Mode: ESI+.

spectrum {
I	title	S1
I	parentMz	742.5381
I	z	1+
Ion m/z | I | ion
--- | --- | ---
601.5202 | 999 | C39H69O4+
602.5228 | 441 | 
603.5322 | 115 | C39H71O4+
265.2520 | 78 | C18H33O+
337.2753 | 60 | 
263.2374 | 48 | C18H31O+
306.2797 | 42 | C20H36NO+
308.2939 | 35 | 
135.1164 | 29 | 
97.0998 | 27 | 
339.2951 | 26 | 
247.2431 | 26 | 
599.5029 | 25 | 
}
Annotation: PE 36:3, C41H76NO8P, [M+H]+; phosphatidylethanolamine by its class-specific fragments. Sum composition; the individual chains are not resolved. It comes off at 552 s.

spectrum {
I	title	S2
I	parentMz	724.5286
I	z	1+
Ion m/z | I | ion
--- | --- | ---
361.2723 | 999 | C23H37O3+
203.1757 | 284 | 
364.2612 | 272 | 
362.2752 | 256 | 
161.1342 | 124 | 
542.4957 | 113 | 
331.2096 | 103 | 
447.2949 | 98 | 
365.2651 | 93 | 
666.4914 | 93 | 
267.2934 | 93 | 
184.0705 | 91 | 
279.2671 | 88 | C19H35O+
583.5102 | 82 | C39H67O3+
133.1013 | 70 | C10H13+
159.1240 | 70 | 
266.2906 | 67 | 
163.1456 | 66 | 
330.2879 | 65 | 
363.2763 | 65 | 
389.2559 | 63 | 
129.0520 | 62 | 
563.3774 | 58 | 
201.1610 | 54 | 
185.1428 | 53 | 
121.0981 | 52 | 
171.1138 | 52 | 
107.0827 | 50 | 
109.1047 | 50 | 
337.1083 | 49 | 
505.3363 | 49 | 
261.2519 | 48 | 
622.4260 | 48 | 
288.2408 | 45 | 
199.1454 | 44 | 
487.3266 | 44 | 
}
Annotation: The ion is C41H75NO7P+. Likely class: Glycerophospholipids. Estimated probability 0.99. It comes off at 555 s.

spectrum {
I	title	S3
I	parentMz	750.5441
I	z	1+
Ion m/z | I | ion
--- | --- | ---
361.2759 | 999 | C26H35N+•
362.2768 | 351 | 
184.0725 | 256 | C5H15NO4P+
387.2856 | 250 | 
390.2802 | 193 | C27H36NO+
305.2796 | 154 | 
117.0890 | 131 | 
385.2713 | 100 | 
147.1145 | 100 | 
109.1031 | 96 | 
269.2282 | 92 | 
203.1789 | 91 | C15H23+
185.1267 | 82 | 
330.2868 | 75 | 
447.2973 | 71 | 
292.3000 | 70 | C20H38N+
135.1171 | 65 | C10H15+
391.2738 | 64 | 
609.5184 | 61 | 
173.1342 | 59 | 
164.0058 | 58 | 
91.0532 | 57 | C7H7+
135.1397 | 57 | 
130.0571 | 51 | 
163.1147 | 51 | 
356.3022 | 49 | 
95.0828 | 48 | 
93.0692 | 46 | C7H9+
97.0665 | 46 | 
363.2938 | 45 | 
621.4147 | 45 | 
364.2924 | 44 | 
279.2672 | 44 | C19H35O+
184.0994 | 43 | 
686.9032 | 43 | 
195.1943 | 43 | 
}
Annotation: The ion is C43H77NO7P+. Likely class: Glycerophospholipids. Estimated probability 1.00. It comes off at 563 s.

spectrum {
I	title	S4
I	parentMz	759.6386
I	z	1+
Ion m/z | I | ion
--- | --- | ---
184.0733 | 999 | C5H15NO4P+
758.0209 | 114 | 
757.5212 | 112 | 
185.0772 | 24 | 
617.5142 | 22 | 
}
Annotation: Fragments are those of a sphingomyelin. Mass fits SM 38:1;O2, C43H87N2O6P, as [M+H]+. It comes off at 563 s.

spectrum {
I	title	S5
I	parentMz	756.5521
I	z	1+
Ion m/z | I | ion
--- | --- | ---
184.0726 | 999 | C5H15NO4P+
505.3349 | 74 | 
679.4641 | 52 | 
621.4360 | 50 | 
185.0756 | 41 | 
389.2491 | 36 | 
563.3615 | 33 | 
617.5085 | 31 | 
619.5965 | 30 | 
157.1225 | 29 | 
622.4449 | 29 | 
277.2147 | 28 | 
447.3011 | 28 | 
162.9181 | 27 | 
313.1961 | 26 | 
395.3453 | 25 | 
506.3314 | 24 | 
158.1260 | 23 | 
411.0065 | 23 | 
125.0006 | 22 | 
231.1703 | 22 | 
737.4975 | 22 | 
371.2397 | 21 | 
616.4956 | 21 | 
}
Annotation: Fragments are those of a phosphatidylcholine. Mass fits PC 34:3, C42H78NO8P, as [M+H]+. Only the total of carbons and double bonds is known. It comes off at 565 s.

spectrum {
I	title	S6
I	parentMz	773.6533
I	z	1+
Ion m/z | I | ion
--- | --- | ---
184.0741 | 999 | 
633.5737 | 219 | 
634.5807 | 105 | 
185.0762 | 83 | 
385.2677 | 80 | 
387.2946 | 79 | 
355.0686 | 61 | 
729.4780 | 48 | 
99.0811 | 48 | C6H11O+
146.0035 | 48 | 
295.0585 | 48 | 
124.9980 | 47 | C4HN2O3+
591.5459 | 43 | 
133.0983 | 42 | 
151.1477 | 41 | C11H19+
348.0632 | 40 | 
522.4327 | 39 | 
773.6630 | 38 | 
81.0727 | 38 | 
631.5588 | 38 | 
222.0254 | 37 | 
267.2726 | 36 | 
284.0964 | 36 | 
275.2740 | 35 | 
633.5062 | 35 | 
164.0056 | 34 | 
311.3217 | 34 | 
157.0945 | 33 | 
111.1108 | 33 | 
220.2108 | 32 | 
752.9620 | 32 | 
612.7462 | 32 | 
633.8077 | 31 | 
119.0839 | 31 | 
109.1021 | 30 | 
376.0354 | 30 | 
}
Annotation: Lipid: SM 39:1;O2 (C44H89N2O6P, [M+H]+). It comes off at 567 s.

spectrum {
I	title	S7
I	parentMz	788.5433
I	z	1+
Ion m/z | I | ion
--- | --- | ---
184.0735 | 999 | 
603.5349 | 342 | C39H71O4+
604.5361 | 162 | 
185.0793 | 54 | 
786.5371 | 39 | 
341.3060 | 28 | 
617.5070 | 24 | 
605.5728 | 21 | 
}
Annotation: phosphatidylserine; PS 36:2; C42H78NO10P; [M+H]+. Only the total of carbons and double bonds is known. It comes off at 572 s.

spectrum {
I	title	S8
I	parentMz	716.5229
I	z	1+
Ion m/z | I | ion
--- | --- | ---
575.5043 | 999 | C37H67O4+
576.5130 | 308 | C33H71NO4P+
135.1150 | 169 | 
239.2332 | 135 | 
577.5146 | 107 | 
115.0735 | 96 | 
714.5460 | 78 | 
203.1246 | 78 | 
371.2532 | 76 | C17H40O6P+
337.2735 | 75 | C21H37O3+
533.3261 | 66 | 
87.0400 | 65 | 
264.2437 | 64 | 
261.1668 | 59 | 
439.3198 | 56 | 
592.4045 | 55 | 
165.0529 | 54 | 
164.1531 | 53 | 
109.0995 | 50 | 
359.8284 | 50 | 
609.9258 | 50 | 
117.0885 | 49 | 
131.0855 | 49 | C10H11+
259.2454 | 49 | 
497.2812 | 45 | 
714.4168 | 45 | 
181.1113 | 42 | 
107.0851 | 42 | C8H11+
260.2420 | 42 | 
313.2630 | 42 | 
}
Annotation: PE 34:2, C39H74NO8P, [M+H]+; phosphatidylethanolamine by its class-specific fragments. It comes off at 578 s.

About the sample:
Source: Homo sapiens
MS platform: maXis
Sample metadata: clinical group: healthy; extract: methanol-water (4:1); material: breast milk; method: positive ESI, C18 RP-UPLC, maXis Impact, 10 uL injection
Tags: breast milk, GNPS, SEED CMI
